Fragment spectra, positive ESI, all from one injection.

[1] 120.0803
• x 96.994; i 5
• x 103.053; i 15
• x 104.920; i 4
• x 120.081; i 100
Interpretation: The ion is C8H10N+. Confidence 0.92. Retention 1.0 min.
Peaks: 103.053 = C8H7+ (NH3 lost); 120.081 = C8H10N+ precursor

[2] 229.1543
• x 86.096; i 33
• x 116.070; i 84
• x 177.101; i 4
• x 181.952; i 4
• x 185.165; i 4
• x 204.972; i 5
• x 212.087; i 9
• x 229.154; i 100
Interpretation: Ion C11H21N2O3+, likely [M+H]+ of C11H20N2O3; structure open. Likely class: Carboxylic acids and derivatives. Confidence 0.94. Retention 1.9 min.
Peaks: 86.096 = C5H12N+; 116.070 = C5H10NO2+; 177.101 = C10H13N2O+ (CH8O2 lost); 185.165 = C10H21N2O+ (CO2 lost); 229.154 = C11H21N2O3+ precursor
Possible structures for C11H20N2O3 [M+H]+ (probability): H-Ile-Pro-OH, CCC(C)C(N)C(=O)N1CCCC1C(=O)O (19%); Leucylproline, CC(C)CC(N)C(=O)N1CCCC1C(=O)O (14%); other (67%)

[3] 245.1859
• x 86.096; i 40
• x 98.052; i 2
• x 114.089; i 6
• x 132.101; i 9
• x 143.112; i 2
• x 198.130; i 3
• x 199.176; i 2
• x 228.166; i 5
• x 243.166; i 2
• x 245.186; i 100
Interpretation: Ion C12H25N2O3+, likely [M+H]+ of C12H24N2O3; structure open. Likely class: Carboxylic acids and derivatives. Confidence 0.95. Retention 2.1 min.
Peaks: 86.096 = C5H12N+; 132.101 = C6H14NO2+; 245.186 = C12H25N2O3+ precursor
Possible structures for C12H24N2O3 [M+H]+ (probability): Leucylleucine, CC(C)CC(N)C(=O)NC(CC(C)C)C(=O)O (24%); H-Leu-Ile-OH, CCC(C)C(NC(=O)C(N)CC(C)C)C(=O)O (8%); H-Ile-Leu-OH, CCC(C)C(N)C(=O)NC(CC(C)C)C(=O)O (3%); other (65%)

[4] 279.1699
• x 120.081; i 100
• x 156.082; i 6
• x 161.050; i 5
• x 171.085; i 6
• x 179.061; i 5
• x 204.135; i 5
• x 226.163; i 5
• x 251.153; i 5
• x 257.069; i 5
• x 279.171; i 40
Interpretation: Ion C15H23N2O3+, likely [M+H]+ of C15H22N2O3; structure open. Likely class: Carboxylic acids and derivatives. Confidence 0.93. Retention 2.3 min.
Peaks: 120.081 = C8H10N+; 279.171 = C15H23N2O3+ precursor

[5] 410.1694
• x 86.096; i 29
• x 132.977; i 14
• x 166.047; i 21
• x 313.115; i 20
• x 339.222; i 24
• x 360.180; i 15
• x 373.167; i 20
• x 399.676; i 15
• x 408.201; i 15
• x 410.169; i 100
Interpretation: Ion C20H25N3NaO5+, likely [M+Na]+ of C20H25N3O5; structure open. Likely class: Carboxylic acids and derivatives. This ion alone may not settle the call. Confidence 0.90. Retention 3.1 min.
Peaks: 86.096 = C5H12N+; 410.169 = C20H25N3NaO5+ precursor

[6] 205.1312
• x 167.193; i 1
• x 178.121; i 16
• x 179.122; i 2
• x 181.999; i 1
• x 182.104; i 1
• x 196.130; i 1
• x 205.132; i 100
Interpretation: The ion is C10H18N2NaO+. Confidence 0.94. Retention 3.3 min.
Peaks: 178.121 = C9H17NNaO+ (HCN lost); 205.132 = C10H18N2NaO+ precursor

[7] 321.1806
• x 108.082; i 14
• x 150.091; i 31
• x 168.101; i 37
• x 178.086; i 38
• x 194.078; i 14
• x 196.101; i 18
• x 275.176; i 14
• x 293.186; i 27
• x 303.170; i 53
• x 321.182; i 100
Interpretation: Ion C17H25N2O4+, likely [M+H]+ of C17H24N2O4; structure open. Confidence 0.92. Retention 3.7 min.
Peaks: 108.082 = C7H10N+; 150.091 = C9H12NO+; 168.101 = C9H14NO2+; 178.086 = C10H12NO2+; 275.176 = C16H23N2O2+ (CH2O2 lost); 293.186 = C16H25N2O3+ (CO lost); 303.170 = C17H23N2O3+ (H2O lost); 321.182 = C17H25N2O4+ precursor

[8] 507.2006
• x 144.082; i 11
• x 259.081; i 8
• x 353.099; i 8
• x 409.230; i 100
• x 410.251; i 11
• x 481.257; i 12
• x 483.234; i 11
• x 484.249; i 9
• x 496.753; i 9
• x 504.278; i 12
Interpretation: The ion is C24H36NaO8S+. Likely class: Steroids and steroid derivatives. This ion alone may not settle the call. Confidence 0.97. Retention 4.3 min.
Peaks: 353.099 = C15H22NaO6S+; 409.230 = C24H34NaO4+ (H2O4S lost)

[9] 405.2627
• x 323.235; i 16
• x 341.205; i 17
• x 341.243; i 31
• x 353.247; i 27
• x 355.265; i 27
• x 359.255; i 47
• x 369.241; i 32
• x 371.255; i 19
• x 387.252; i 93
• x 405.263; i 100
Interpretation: The ion is C24H37O5+. Confidence 0.97. Retention 5.4 min.
Peaks: 323.235 = C23H31O+ (CH6O4 lost); 359.255 = C23H35O3+ (CH2O2 lost); 369.241 = C24H33O3+ (2 H2O lost); 387.252 = C24H35O4+ (H2O lost); 405.263 = C24H37O5+ precursor

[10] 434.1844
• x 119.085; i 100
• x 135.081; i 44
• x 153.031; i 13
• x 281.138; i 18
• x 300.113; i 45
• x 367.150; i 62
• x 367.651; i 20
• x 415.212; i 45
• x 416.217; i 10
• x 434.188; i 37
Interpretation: Unassigned. Retention 6.4 min.

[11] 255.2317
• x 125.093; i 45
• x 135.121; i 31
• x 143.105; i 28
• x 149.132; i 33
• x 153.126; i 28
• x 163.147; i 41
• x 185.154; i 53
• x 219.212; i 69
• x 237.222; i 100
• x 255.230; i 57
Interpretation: The ion is C16H31O2+. Confidence 1.00. Retention 7.4 min.
Peaks: 143.105 = C8H15O2+; 153.126 = C10H17O+; 185.154 = C11H21O2+ (C5H10 lost); 219.212 = C16H27+ (2 H2O lost); 237.222 = C16H29O+ (H2O lost); 255.230 = C16H31O2+ precursor

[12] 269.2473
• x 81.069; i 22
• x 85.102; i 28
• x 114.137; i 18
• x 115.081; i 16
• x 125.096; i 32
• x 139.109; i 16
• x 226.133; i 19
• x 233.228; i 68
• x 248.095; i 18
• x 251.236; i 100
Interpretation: The ion is C17H33O2+. Confidence 0.98. Retention 7.9 min.
Peaks: 81.069 = C6H9+; 85.102 = C6H13+; 125.096 = C8H13O+; 233.228 = C17H29+ (2 H2O lost); 251.236 = C17H31O+ (H2O lost)

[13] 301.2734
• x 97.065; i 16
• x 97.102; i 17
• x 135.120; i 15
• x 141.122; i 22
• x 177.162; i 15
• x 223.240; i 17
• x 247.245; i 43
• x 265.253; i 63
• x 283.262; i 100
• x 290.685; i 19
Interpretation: The ion is C18H37O3+. Confidence 0.92. Retention 8.4 min.
Peaks: 97.065 = C6H9O+; 97.102 = C7H13+; 223.240 = C16H31+ (C2H6O3 lost); 265.253 = C18H33O+ (2 H2O lost); 283.262 = C18H35O2+ (H2O lost)
Possible structures for C18H36O3 [M+H]+ (probability): 10(S)-Hydroxyoctadecanoic acid, CCCCCCCCC(O)CCCCCCCCC(=O)O (6%); 8-hydroxyoctadecanoic acid, CCCCCCCCCCC(O)CCCCCCC(=O)O (5%); other (89%)

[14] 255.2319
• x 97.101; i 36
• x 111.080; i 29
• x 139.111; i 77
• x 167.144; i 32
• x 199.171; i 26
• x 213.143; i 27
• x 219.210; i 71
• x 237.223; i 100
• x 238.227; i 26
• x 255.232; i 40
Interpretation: The ion is C16H31O2+. Confidence 0.99. Retention 9.5 min.
Peaks: 97.101 = C7H13+; 111.080 = C7H11O+; 139.111 = C9H15O+; 167.144 = C11H19O+ (C5H12O lost); 199.171 = C12H23O2+ (C4H8 lost); 219.210 = C16H27+ (2 H2O lost); 237.223 = C16H29O+ (H2O lost); 255.232 = C16H31O2+ precursor

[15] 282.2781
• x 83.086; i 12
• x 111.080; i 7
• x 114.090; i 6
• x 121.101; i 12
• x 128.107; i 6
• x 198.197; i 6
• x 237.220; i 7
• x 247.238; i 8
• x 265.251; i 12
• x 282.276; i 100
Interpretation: The ion is C18H36NO+. Confidence 0.98. Retention 9.6 min.
Peaks: 83.086 = C6H11+; 111.080 = C7H11O+; 114.090 = C6H12NO+; 121.101 = C9H13+; 128.107 = C7H14NO+; 237.220 = C16H29O+ (C2H7N lost); 265.251 = C18H33O+ (NH3 lost); 282.276 = C18H36NO+ precursor

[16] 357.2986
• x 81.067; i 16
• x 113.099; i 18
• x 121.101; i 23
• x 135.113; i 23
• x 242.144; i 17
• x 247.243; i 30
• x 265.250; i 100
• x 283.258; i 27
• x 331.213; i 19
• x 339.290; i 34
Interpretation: The ion is C21H41O4+. Confidence 0.98. Retention 9.7 min.
Peaks: 121.101 = C9H13+; 247.243 = C18H31+; 265.250 = C18H33O+ (C3H8O3 lost); 339.290 = C21H39O3+ (H2O lost)

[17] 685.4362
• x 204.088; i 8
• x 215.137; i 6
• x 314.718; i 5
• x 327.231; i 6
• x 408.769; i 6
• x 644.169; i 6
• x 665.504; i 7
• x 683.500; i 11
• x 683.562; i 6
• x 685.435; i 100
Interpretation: Unknown. Retention 10.7 min.

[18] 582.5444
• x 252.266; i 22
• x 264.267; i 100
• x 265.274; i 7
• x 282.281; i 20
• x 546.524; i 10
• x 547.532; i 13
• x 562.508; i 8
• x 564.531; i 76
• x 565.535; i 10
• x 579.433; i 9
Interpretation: Ion C36H72NO4+, likely [M+H]+ of C36H71NO4; structure open. Likely class: Sphingolipids. Confidence 0.93. Retention 12.3 min.
Peaks: 252.266 = C17H34N+; 264.267 = C18H34N+; 282.281 = C18H36NO+; 546.524 = C36H68NO2+ (2 H2O lost); 564.531 = C36H70NO3+ (H2O lost)

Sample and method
Source: Mus musculus
MS platform: maXis
Preparation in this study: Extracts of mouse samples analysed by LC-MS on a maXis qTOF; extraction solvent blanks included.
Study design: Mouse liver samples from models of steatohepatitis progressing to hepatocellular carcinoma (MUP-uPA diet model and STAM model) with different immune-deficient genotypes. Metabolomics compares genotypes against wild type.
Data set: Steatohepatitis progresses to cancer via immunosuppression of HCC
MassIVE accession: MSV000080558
